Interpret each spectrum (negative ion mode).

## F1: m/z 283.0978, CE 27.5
m/z 59.014 intensiteit 3
m/z 106.042 intensiteit 1
m/z 123.046 intensiteit 1
m/z 133.030 intensiteit 9 C8H5O2-
m/z 161.025 intensiteit 100 C9H5O3-
m/z 201.026 intensiteit 1
m/z 268.074 intensiteit 17 C16H12O4-•
m/z 283.098 intensiteit 7 C17H15O4- (precursor)
-> C17H15O4-; most likely C17H16O4 as [M-H]-. No structure assigned. (p = 0.99).

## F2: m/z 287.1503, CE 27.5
m/z 59.014 intensiteit 100 C2H3O2-
m/z 99.045 intensiteit 1
m/z 207.139 intensiteit 2
m/z 209.119 intensiteit 6 C12H17O3- loss of C2H6O3
m/z 225.151 intensiteit 5 C13H21O3- loss of CH2O3
m/z 227.129 intensiteit 41 C12H19O4- loss of C2H4O2
m/z 269.139 intensiteit 10 C14H21O5- loss of H2O
m/z 287.150 intensiteit 70 C14H23O6- (precursor)
-> Ion formula C14H23O6-; adduct and structure open. (p = 1.00).

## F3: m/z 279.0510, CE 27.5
m/z 71.014 intensiteit 24 C3H3O2-
m/z 72.993 intensiteit 4
m/z 89.024 intensiteit 3
m/z 115.004 intensiteit 57 C4H3O4-
m/z 119.050 intensiteit 55 C8H7O-
m/z 133.014 intensiteit 100 C4H5O5-
m/z 147.045 intensiteit 1
m/z 163.040 intensiteit 30 C9H7O3-
-> Ion formula C13H11O7-; adduct and structure open. Class: Cinnamic acids and derivatives. (p = 1.00).

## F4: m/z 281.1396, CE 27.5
m/z 57.035 intensiteit 23 C3H5O-
m/z 59.014 intensiteit 54 C2H3O2-
m/z 83.050 intensiteit 16 C5H7O-
m/z 87.009 intensiteit 19 C3H3O3-
m/z 121.030 intensiteit 15 C7H5O2-
m/z 121.066 intensiteit 15 C8H9O-
m/z 123.082 intensiteit 31 C8H11O-
m/z 147.045 intensiteit 15 C9H7O2-
m/z 149.061 intensiteit 77 C9H9O2-
m/z 171.118 intensiteit 36 C13H15-
m/z 193.051 intensiteit 35 C10H9O4- loss of C5H12O
m/z 237.041 intensiteit 22
m/z 237.150 intensiteit 47 C14H21O3- loss of CO2
m/z 281.139 intensiteit 100 C15H21O5- (precursor)
-> C15H21O5-; most likely C15H22O5 as [M-H]-. No structure assigned. (p = 0.92).
Chance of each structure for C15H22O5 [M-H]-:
- CC(C=CC1(O)C2(C)COC1(C)CC(O)C2)=CC(=O)O: 44%
- none of these: 56%

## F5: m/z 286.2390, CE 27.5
m/z 59.014 intensiteit 1 C2H3O2-
m/z 74.061 intensiteit 1 C3H8NO-
m/z 240.233 intensiteit 4 C15H30NO- loss of CH2O2
m/z 242.212 intensiteit 2 C14H28NO2- loss of C2H4O
m/z 286.239 intensiteit 100 C16H32NO3- (precursor)
-> Ion formula C16H32NO3-; adduct and structure open. (p = 0.99).

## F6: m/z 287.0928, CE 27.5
m/z 59.014 intensiteit 4
m/z 65.040 intensiteit 1
m/z 69.034 intensiteit 5 C4H5O-
m/z 83.014 intensiteit 18 C4H3O2-
m/z 93.035 intensiteit 4 C6H5O-
m/z 107.050 intensiteit 3
m/z 109.030 intensiteit 13 C6H5O2-
m/z 125.024 intensiteit 3
m/z 134.037 intensiteit 28 C8H6O2-•
m/z 137.024 intensiteit 100 C7H5O3-
m/z 149.061 intensiteit 17 C9H9O2-
m/z 151.040 intensiteit 15 C8H7O3-
m/z 287.092 intensiteit 5 C16H15O5- (precursor)
-> Ion formula C16H15O5-; adduct and structure open. (p = 1.00).

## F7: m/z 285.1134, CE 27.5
m/z 78.959 intensiteit 15
m/z 93.035 intensiteit 10 C6H5O-
m/z 117.035 intensiteit 5 C8H5O-
m/z 119.050 intensiteit 5 C8H7O-
m/z 130.042 intensiteit 9
m/z 131.050 intensiteit 49 C9H7O-
m/z 133.029 intensiteit 7 C8H5O2-
m/z 149.061 intensiteit 7 C9H9O2-
m/z 209.061 intensiteit 11 C14H9O2- loss of C3H8O2
m/z 237.056 intensiteit 47 C15H9O3- loss of C2H8O
m/z 251.071 intensiteit 19 C16H11O3- loss of CH6O
m/z 252.080 intensiteit 100 C16H12O3-•
m/z 267.103 intensiteit 67 C17H15O3- loss of H2O
m/z 285.113 intensiteit 29 C17H17O4- (precursor)
-> C17H17O4-; most likely C17H18O4 as [M-H]-. No structure assigned. (p = 0.99).

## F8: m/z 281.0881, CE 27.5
m/z 55.019 intensiteit 4
m/z 57.035 intensiteit 14 C3H5O-
m/z 59.014 intensiteit 23 C2H3O2-
m/z 71.014 intensiteit 65 C3H3O2-
m/z 83.014 intensiteit 6 C4H3O2-
m/z 85.030 intensiteit 90 C4H5O2-
m/z 87.009 intensiteit 31 C3H3O3-
m/z 95.014 intensiteit 9 C5H3O2-
m/z 103.004 intensiteit 5 C3H3O4-
m/z 113.025 intensiteit 94 C5H5O3-
m/z 129.019 intensiteit 6 C5H5O4-
m/z 205.072 intensiteit 10 C8H13O6- loss of C2H4O3
m/z 249.062 intensiteit 7 C9H13O8- loss of CH4O
m/z 281.088 intensiteit 100 C10H17O9- (precursor)
-> C10H17O9-; most likely C10H18O9 as [M-H]-. No structure assigned. (p = 0.99).

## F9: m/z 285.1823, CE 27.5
m/z 59.014 intensiteit 100 C2H3O2-
m/z 83.050 intensiteit 6 C5H7O-
m/z 225.161 intensiteit 14 C12H21N2O2- loss of C2H4O2
-> Ion formula C14H25N2O4-; adduct and structure open. (p = 0.99).

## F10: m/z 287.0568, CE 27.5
m/z 57.035 intensiteit 20 C3H5O-
m/z 59.014 intensiteit 9
m/z 65.003 intensiteit 10 C4HO-
m/z 83.014 intensiteit 9 C4H3O2-
m/z 107.014 intensiteit 9
m/z 125.024 intensiteit 100 C6H5O3-
m/z 151.004 intensiteit 17
m/z 152.011 intensiteit 9
m/z 177.056 intensiteit 18
m/z 178.999 intensiteit 9
m/z 201.056 intensiteit 11 C12H9O3- loss of C3H2O3
m/z 243.066 intensiteit 11 C14H11O4- loss of CO2
m/z 259.061 intensiteit 57 C14H11O5- loss of CO
m/z 287.056 intensiteit 42 C15H11O6- (precursor)
-> Putatively Dihydrokaempferol (C15H12O6, [M-H]-): O=C1c2c(O)cc(O)cc2OC(c2ccc(O)cc2)C1O Ambiguous: Maesopsin (O=C1c2c(O)cc(O)cc2OC1(O)Cc1ccc(O)cc1) fits too.

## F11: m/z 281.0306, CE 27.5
m/z 59.014 intensiteit 3
m/z 65.003 intensiteit 2
m/z 71.014 intensiteit 25 C3H3O2-
m/z 91.019 intensiteit 31
m/z 108.022 intensiteit 3
m/z 109.030 intensiteit 40 C6H5O2-
m/z 115.004 intensiteit 9 C4H3O4-
m/z 121.029 intensiteit 6 C7H5O2-
m/z 165.019 intensiteit 100 C8H5O4-
-> Tentative composition C12H9O8-. (p = 0.84).
Chance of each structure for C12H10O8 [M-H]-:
- 2-(4-carboxybenzoyl)oxybutanedioic acid, O=C(O)CC(OC(=O)c1ccc(C(=O)O)cc1)C(=O)O: 20%
- 2-(3-carboxybenzoyl)oxybutanedioic acid, O=C(O)CC(OC(=O)c1cccc(C(=O)O)c1)C(=O)O: 10%
- 2-(2-carboxybenzoyl)oxybutanedioic acid, O=C(O)CC(OC(=O)c1ccccc1C(=O)O)C(=O)O: 4%
- none of these: 66%

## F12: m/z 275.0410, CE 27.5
m/z 57.035 intensiteit 5 C3H5O-
m/z 59.014 intensiteit 2
m/z 61.010 intensiteit 6
m/z 71.014 intensiteit 25 C3H3O2-
m/z 73.029 intensiteit 8 C3H5O2-
m/z 85.030 intensiteit 83 C4H5O2-
m/z 101.025 intensiteit 10 C4H5O3-
m/z 103.004 intensiteit 11 C3H3O4-
m/z 115.004 intensiteit 100 C4H3O4-
m/z 127.004 intensiteit 4 C5H3O4-
m/z 129.020 intensiteit 53 C5H5O4-
m/z 145.015 intensiteit 8 C5H5O5-
m/z 159.011 intensiteit 56
m/z 163.025 intensiteit 51 C5H7O6-
-> C10H11O9-; most likely C10H12O9 as [M-H]-. No structure assigned. (p = 0.94).

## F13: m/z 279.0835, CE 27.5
m/z 59.014 intensiteit 12 C2H3O2-
m/z 61.988 intensiteit 100
m/z 71.014 intensiteit 5 C3H3O2-
m/z 72.009 intensiteit 4
m/z 85.030 intensiteit 1
m/z 89.025 intensiteit 2
m/z 101.024 intensiteit 3
m/z 115.004 intensiteit 5 C4H3O4-
m/z 117.056 intensiteit 1
m/z 133.014 intensiteit 8 C4H5O5-
m/z 144.030 intensiteit 10 C5H6NO4-
m/z 163.025 intensiteit 3
m/z 216.088 intensiteit 3
m/z 237.098 intensiteit 2
-> Tentative composition C9H15N2O8-. (p = 0.57).

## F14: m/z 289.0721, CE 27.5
m/z 153.019 intensiteit 16 C7H5O4-
m/z 159.045 intensiteit 7 C10H7O2-
m/z 160.017 intensiteit 6
m/z 188.011 intensiteit 13
m/z 189.019 intensiteit 19
m/z 201.021 intensiteit 8
m/z 201.056 intensiteit 6 C12H9O3- loss of C3H4O3
m/z 203.035 intensiteit 94 C11H7O4- loss of C4H6O2
m/z 204.043 intensiteit 35 C11H8O4-•
m/z 231.030 intensiteit 48 C12H7O5- loss of C3H6O
m/z 246.054 intensiteit 8
m/z 247.061 intensiteit 29 C13H11O5- loss of C2H2O
m/z 261.078 intensiteit 8 C14H13O5- loss of CO
m/z 289.072 intensiteit 100 C15H13O6- (precursor)
-> Ion formula C15H13O6-; adduct and structure open. (p = 1.00).

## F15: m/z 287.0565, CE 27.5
m/z 83.014 intensiteit 23 C4H3O2-
m/z 109.030 intensiteit 27 C6H5O2-
m/z 121.030 intensiteit 36 C7H5O2-
m/z 125.024 intensiteit 36 C6H5O3-
m/z 135.045 intensiteit 21 C8H7O2-
m/z 137.025 intensiteit 100 C7H5O3-
m/z 149.025 intensiteit 39 C8H5O3-
m/z 159.045 intensiteit 26 C10H7O2-
m/z 165.019 intensiteit 13 C8H5O4-
m/z 173.061 intensiteit 21 C11H9O2-
m/z 175.040 intensiteit 37 C10H7O3-
m/z 201.056 intensiteit 36 C12H9O3- loss of C3H2O3
m/z 259.062 intensiteit 19 C14H11O5- loss of CO
m/z 287.057 intensiteit 23 C15H11O6- (precursor)
-> C15H11O6-; most likely C15H12O6 as [M-H]-. No structure assigned. (p = 1.00).
Chance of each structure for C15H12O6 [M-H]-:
- 2-(3,4-dihydroxyphenyl)-2H-chromene-3,5,7-triol, OC1=Cc2c(O)cc(O)cc2OC1c1ccc(O)c(O)c1: 23%
- 2-(3,4-dihydroxyphenyl)-4H-chromene-4,5,7-triol, Oc1cc(O)c2c(c1)OC(c1ccc(O)c(O)c1)=CC2O: 8%
- Oc1ccc2c(c1)OC1c3c(O)cc(O)cc3OC2C1O: 3%
- none of these: 66%

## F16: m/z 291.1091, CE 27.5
m/z 55.019 intensiteit 18 C3H3O-
m/z 57.035 intensiteit 23 C3H5O-
m/z 59.014 intensiteit 100 C2H3O2-
m/z 71.014 intensiteit 96 C3H3O2-
m/z 73.030 intensiteit 27 C3H5O2-
m/z 83.014 intensiteit 19 C4H3O2-
m/z 85.029 intensiteit 40 C4H5O2-
m/z 89.024 intensiteit 25 C3H5O3-
m/z 96.970 intensiteit 19
m/z 101.024 intensiteit 65 C4H5O3-
m/z 113.025 intensiteit 33 C5H5O3-
m/z 161.046 intensiteit 23 C6H9O5-
m/z 163.025 intensiteit 17 C5H7O6-
m/z 291.108 intensiteit 17 C12H19O8- (precursor)
-> C12H19O8-; most likely C12H20O8 as [M-H]-. No structure assigned. (p = 0.96).
Chance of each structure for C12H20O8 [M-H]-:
- CC(=CCCOC1OC(CO)C(O)C(O)C1O)C(=O)O: 6%
- O=C(O)CC=CCCOC1OC(CO)C(O)C(O)C1O (in silico): 4%
- none of these: 90%

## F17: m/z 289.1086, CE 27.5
m/z 59.014 intensiteit 6 C2H3O2-
m/z 156.891 intensiteit 3
m/z 159.045 intensiteit 12 C10H7O2-
m/z 177.818 intensiteit 3
m/z 183.046 intensiteit 3
m/z 187.077 intensiteit 5 C12H11O2-
m/z 197.061 intensiteit 61 C13H9O2- loss of C3H8O3
m/z 198.069 intensiteit 5
m/z 201.056 intensiteit 5 C12H9O3- loss of C4H8O2
m/z 211.077 intensiteit 12 C14H11O2- loss of C2H6O3
m/z 213.093 intensiteit 100 C14H13O2- loss of C2H4O3
m/z 245.119 intensiteit 24 C15H17O3- loss of CO2
m/z 248.303 intensiteit 3
m/z 289.108 intensiteit 11 C16H17O5- (precursor)
-> Ion formula C16H17O5-; adduct and structure open. (p = 1.00).

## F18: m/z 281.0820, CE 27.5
m/z 59.014 intensiteit 12 C2H3O2-
m/z 123.045 intensiteit 10 C7H7O2-
m/z 132.022 intensiteit 64
m/z 133.030 intensiteit 12 C8H5O2-
m/z 147.045 intensiteit 30 C9H7O2-
m/z 209.061 intensiteit 7 C14H9O2- loss of C3H4O2
m/z 224.048 intensiteit 8 C14H8O3-•
m/z 237.056 intensiteit 16 C15H9O3- loss of C2H4O
m/z 238.064 intensiteit 36 C15H10O3-•
m/z 249.056 intensiteit 7 C16H9O3- loss of CH4O
m/z 253.087 intensiteit 9 C16H13O3- loss of CO
m/z 265.051 intensiteit 18 C16H9O4- loss of CH4
m/z 266.059 intensiteit 68 C16H10O4-•
m/z 281.082 intensiteit 100 C17H13O4- (precursor)
-> C17H13O4-; most likely C17H14O4 as [M-H]-. No structure assigned. (p = 1.00).
Chance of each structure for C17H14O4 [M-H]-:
- COc1ccc(-c2c(C)c3ccc(O)cc3oc2=O)cc1: 14%
- COc1cccc(C=C2Oc3ccc(C)cc3C2=O)c1O: 4%
- none of these: 82%

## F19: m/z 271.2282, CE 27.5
m/z 108.117 intensiteit 1
m/z 225.223 intensiteit 4 C15H29O- loss of CH2O2
m/z 253.218 intensiteit 2 C16H29O2- loss of H2O
m/z 269.212 intensiteit 1
m/z 271.228 intensiteit 100 C16H31O3- (precursor)
-> Ion formula C16H31O3-; adduct and structure open. (p = 1.00).

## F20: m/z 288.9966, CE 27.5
m/z 71.014 intensiteit 6 C3H3O2-
m/z 78.959 intensiteit 54 O3P-
m/z 87.009 intensiteit 2 C3H3O3-
m/z 96.960 intensiteit 23
m/z 96.970 intensiteit 100 H2O4P-
m/z 99.009 intensiteit 2 C4H3O3-
m/z 111.009 intensiteit 3
m/z 115.004 intensiteit 2
m/z 124.988 intensiteit 2
m/z 142.999 intensiteit 28 C5H3O5-
m/z 173.009 intensiteit 18
m/z 191.020 intensiteit 2 C6H7O7- loss of H3PO4
m/z 191.056 intensiteit 3
m/z 270.987 intensiteit 2 C6H8O10P- loss of H2O
-> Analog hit: 6-phosphogluconic acid | O=C(O)C(O)C(O)C(O)C(O)COP(=O)(O)O | [M-H]- | delta +13.9793 | +O -H2. Ion C6H10O11P-, neutral C6H11O11P. Most simply CH2 oxidized to a carbonyl, position undetermined. Treat the relationship as a lead only. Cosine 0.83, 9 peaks.

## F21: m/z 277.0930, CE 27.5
m/z 55.019 intensiteit 14 C3H3O-
m/z 59.014 intensiteit 68 C2H3O2-
m/z 71.014 intensiteit 100 C3H3O2-
m/z 73.029 intensiteit 31 C3H5O2-
m/z 83.014 intensiteit 14 C4H3O2-
m/z 85.030 intensiteit 83 C4H5O2-
m/z 101.024 intensiteit 51 C4H5O3-
m/z 113.025 intensiteit 36 C5H5O3-
m/z 115.040 intensiteit 33 C5H7O3-
m/z 127.076 intensiteit 17 C7H11O2-
m/z 129.020 intensiteit 21 C5H5O4-
m/z 161.046 intensiteit 28 C6H9O5-
m/z 165.041 intensiteit 14 C5H9O6-
m/z 197.046 intensiteit 15 C9H9O5- loss of C2H8O3
-> Ion formula C11H17O8-; adduct and structure open. (p = 1.00).

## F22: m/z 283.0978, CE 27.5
m/z 59.014 intensiteit 4 C2H3O2-
m/z 93.035 intensiteit 5 C6H5O-
m/z 106.043 intensiteit 18 C7H6O-•
m/z 107.050 intensiteit 50 C7H7O-
m/z 108.022 intensiteit 6 C6H4O2-•
m/z 119.050 intensiteit 13 C8H7O-
m/z 132.022 intensiteit 8
m/z 134.037 intensiteit 8 C8H6O2-•
m/z 135.045 intensiteit 7 C8H7O2-
m/z 147.045 intensiteit 7 C9H7O2-
m/z 160.016 intensiteit 3
m/z 161.024 intensiteit 4 C9H5O3-
m/z 225.057 intensiteit 5 C14H9O3- loss of C3H6O
m/z 283.098 intensiteit 100 C17H15O4- (precursor)
-> C17H15O4-; most likely C17H16O4 as [M-H]-. No structure assigned. (p = 0.99).
Chance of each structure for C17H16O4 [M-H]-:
- COc1ccc(CC(=O)C(=O)Cc2ccc(O)cc2)cc1 (in silico): 7%
- COc1ccc(C2Oc3ccc(C)cc3C(=O)C2O)cc1: 4%
- none of these: 89%

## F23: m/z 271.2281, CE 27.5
m/z 173.879 intensiteit 1
m/z 223.207 intensiteit 9 C15H27O- loss of CH4O2
m/z 225.223 intensiteit 96 C15H29O- loss of CH2O2
m/z 271.228 intensiteit 100 C16H31O3- (precursor)
-> Ion formula C16H31O3-; adduct and structure open. (p = 1.00).

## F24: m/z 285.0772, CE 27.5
m/z 59.014 intensiteit 11 C2H3O2-
m/z 108.022 intensiteit 12 C6H4O2-•
m/z 133.030 intensiteit 17 C8H5O2-
m/z 134.037 intensiteit 58 C8H6O2-•
m/z 135.009 intensiteit 6
m/z 135.046 intensiteit 6 C8H7O2-
m/z 148.017 intensiteit 15
m/z 153.020 intensiteit 5 C7H5O4-
m/z 161.025 intensiteit 44 C9H5O3-
m/z 161.048 intensiteit 15
m/z 180.007 intensiteit 18
m/z 193.038 intensiteit 11
m/z 269.046 intensiteit 14 C15H9O5- loss of CH4
m/z 285.077 intensiteit 100 C16H13O5- (precursor)
-> Ion formula C16H13O5-; adduct and structure open. (p = 0.99).

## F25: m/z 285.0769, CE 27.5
m/z 78.959 intensiteit 7
m/z 91.019 intensiteit 37
m/z 108.022 intensiteit 12 C6H4O2-•
m/z 133.030 intensiteit 11 C8H5O2-
m/z 134.037 intensiteit 100 C8H6O2-•
m/z 135.009 intensiteit 26
m/z 135.045 intensiteit 8 C8H7O2-
m/z 148.017 intensiteit 23
m/z 149.061 intensiteit 28 C9H9O2- (piece *C=Cc1ccc(O)c(OC)c1)
m/z 153.020 intensiteit 29 C7H5O4-
m/z 180.006 intensiteit 19
m/z 269.047 intensiteit 8
m/z 270.053 intensiteit 19 C15H10O5-•
m/z 285.077 intensiteit 94 C16H13O5- (precursor)
-> Neutral formula C16H14O5 ([M-H]-); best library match Homobutein, SMILES COc1cc(C=CC(=O)c2ccc(O)cc2O)ccc1O.

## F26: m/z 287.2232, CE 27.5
m/z 59.014 intensiteit 2 C2H3O2-
m/z 93.034 intensiteit 1 C6H5O-
m/z 99.081 intensiteit 2 C6H11O-
m/z 121.030 intensiteit 1
m/z 125.024 intensiteit 1
m/z 129.092 intensiteit 1 C7H13O2-
m/z 135.045 intensiteit 2
m/z 141.129 intensiteit 4 C9H17O-
m/z 150.032 intensiteit 1
m/z 155.145 intensiteit 1 C10H19O-
m/z 241.217 intensiteit 1 C15H29O2- loss of CH2O2
m/z 269.213 intensiteit 2 C16H29O3- loss of H2O
m/z 285.208 intensiteit 2
m/z 287.223 intensiteit 100 C16H31O4- (precursor)
-> Ion formula C16H31O4-; adduct and structure open. (p = 1.00).

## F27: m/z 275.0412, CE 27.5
m/z 57.035 intensiteit 8 C3H5O-
m/z 59.014 intensiteit 2
m/z 71.014 intensiteit 2
m/z 73.030 intensiteit 10 C3H5O2-
m/z 83.014 intensiteit 5 C4H3O2-
m/z 85.030 intensiteit 100 C4H5O2-
m/z 101.024 intensiteit 15 C4H5O3-
m/z 103.004 intensiteit 19 C3H3O4-
m/z 115.004 intensiteit 4 C4H3O4-
m/z 119.035 intensiteit 3
m/z 127.004 intensiteit 6 C5H3O4-
m/z 129.019 intensiteit 63 C5H5O4-
m/z 145.014 intensiteit 8 C5H5O5-
m/z 163.025 intensiteit 70 C5H7O6-
-> C10H11O9-; most likely C10H12O9 as [M-H]-. No structure assigned. (p = 0.95).

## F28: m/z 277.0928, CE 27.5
m/z 57.035 intensiteit 71 C3H5O-
m/z 59.014 intensiteit 1
m/z 83.014 intensiteit 10 C4H3O2-
m/z 85.066 intensiteit 34 C5H9O-
m/z 101.024 intensiteit 8 C4H5O3-
m/z 127.004 intensiteit 15 C5H3O4-
m/z 131.071 intensiteit 100 C6H11O3-
m/z 145.014 intensiteit 7 C5H5O5-
m/z 277.094 intensiteit 5 C11H17O8- (precursor)
-> C11H17O8-; most likely C11H18O8 as [M-H]-. No structure assigned. (p = 0.98).

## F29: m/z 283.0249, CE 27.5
m/z 59.014 intensiteit 4
m/z 63.024 intensiteit 5
m/z 65.003 intensiteit 2
m/z 107.014 intensiteit 4
m/z 117.034 intensiteit 2
m/z 151.004 intensiteit 3
m/z 155.050 intensiteit 2
m/z 159.045 intensiteit 2
m/z 182.038 intensiteit 2
m/z 183.045 intensiteit 6 C12H7O2- loss of C3O4
m/z 185.025 intensiteit 2
m/z 227.035 intensiteit 2
m/z 255.030 intensiteit 100
m/z 283.025 intensiteit 28 C15H7O6- (precursor)
-> C15H7O6-; most likely C15H8O6 as [M-H]-. No structure assigned. (p = 0.96).

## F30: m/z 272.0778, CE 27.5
m/z 59.014 intensiteit 100 C2H3O2-
m/z 66.035 intensiteit 27 C4H4N-
m/z 71.014 intensiteit 46 C3H3O2-
m/z 72.993 intensiteit 3
m/z 85.029 intensiteit 11 C4H5O2-
m/z 89.024 intensiteit 46 C3H5O3-
m/z 95.014 intensiteit 3
m/z 101.024 intensiteit 19 C4H5O3-
m/z 110.025 intensiteit 43 C5H4NO2-
m/z 113.024 intensiteit 14 C5H5O3-
m/z 119.035 intensiteit 15 C4H7O4-
m/z 152.035 intensiteit 27 C7H6NO3-
m/z 212.057 intensiteit 19 C9H10NO5- loss of C2H4O2
m/z 272.078 intensiteit 11 C11H14NO7- (precursor)
-> Tentative composition C11H14NO7-. (p = 0.90).

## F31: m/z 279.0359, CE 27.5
m/z 71.014 intensiteit 27 C3H3O2-
m/z 72.993 intensiteit 6 C2HO3-
m/z 83.014 intensiteit 9 C4H3O2-
m/z 87.009 intensiteit 12 C3H3O3-
m/z 89.025 intensiteit 3
m/z 111.009 intensiteit 2
m/z 112.988 intensiteit 9 C4HO4-
m/z 115.004 intensiteit 70 C4H3O4-
m/z 127.004 intensiteit 13 C5H3O4-
m/z 133.014 intensiteit 100 C4H5O5-
m/z 145.014 intensiteit 8 C5H5O5-
m/z 146.899 intensiteit 8
m/z 162.894 intensiteit 5
m/z 216.905 intensiteit 4
-> C9H11O10-; most likely C9H12O10 as [M-H]-. No structure assigned. (p = 0.99).
Chance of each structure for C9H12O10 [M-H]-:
- O=C(CC(O)C(=O)O)OCOC(=O)CC(O)C(=O)O (in silico): 12%
- O=C(O)CC(O)C(=O)OCOC(=O)C(O)CC(=O)O: 9%
- O=C(O)CC(OCOC(CC(=O)O)C(=O)O)C(=O)O (in silico): 4%
- none of these: 75%

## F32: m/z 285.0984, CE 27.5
m/z 58.006 intensiteit 2
m/z 59.014 intensiteit 100 C2H3O2-
m/z 71.014 intensiteit 51 C3H3O2-
m/z 72.993 intensiteit 3
m/z 85.030 intensiteit 11 C4H5O2-
m/z 89.024 intensiteit 68 C3H5O3-
m/z 92.102 intensiteit 3
m/z 95.014 intensiteit 3
m/z 101.024 intensiteit 17 C4H5O3-
m/z 113.025 intensiteit 16 C5H5O3-
m/z 119.035 intensiteit 21 C4H7O4-
m/z 123.046 intensiteit 2
m/z 161.045 intensiteit 3
m/z 179.056 intensiteit 12 C6H11O6-
-> C13H17O7-; most likely C13H18O7 as [M-H]-. No structure assigned. (p = 1.00).
Chance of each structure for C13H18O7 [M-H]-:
- 2-hydroxybenzyl beta-d-glucopyranoside, OCC1OC(OCc2ccccc2O)C(O)C(O)C1O: 19%
- OCC1OC(OCc2ccc(O)cc2)C(O)C(O)C1O: 3%
- none of these: 78%

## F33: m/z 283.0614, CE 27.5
m/z 59.014 intensiteit 19 C2H3O2-
m/z 65.040 intensiteit 5 C5H5-
m/z 91.055 intensiteit 9
m/z 93.035 intensiteit 25 C6H5O-
m/z 109.029 intensiteit 9 C6H5O2-
m/z 117.035 intensiteit 5 C8H5O-
m/z 121.029 intensiteit 10 C7H5O2-
m/z 133.030 intensiteit 6 C8H5O2-
m/z 135.045 intensiteit 23 C8H7O2-
m/z 145.030 intensiteit 5 C9H5O2-
m/z 161.025 intensiteit 13 C9H5O3-
m/z 165.019 intensiteit 5 C8H5O4-
m/z 239.072 intensiteit 10 C15H11O3- loss of CO2
m/z 283.061 intensiteit 100 C16H11O5- (precursor)
-> Ion formula C16H11O5-; adduct and structure open. (p = 0.99).

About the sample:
Study organism: Cercis glabra
MS platform: Q Exactive
Project: Reference metabolome of Cercis glabra, several tissues, redundant spectra removed
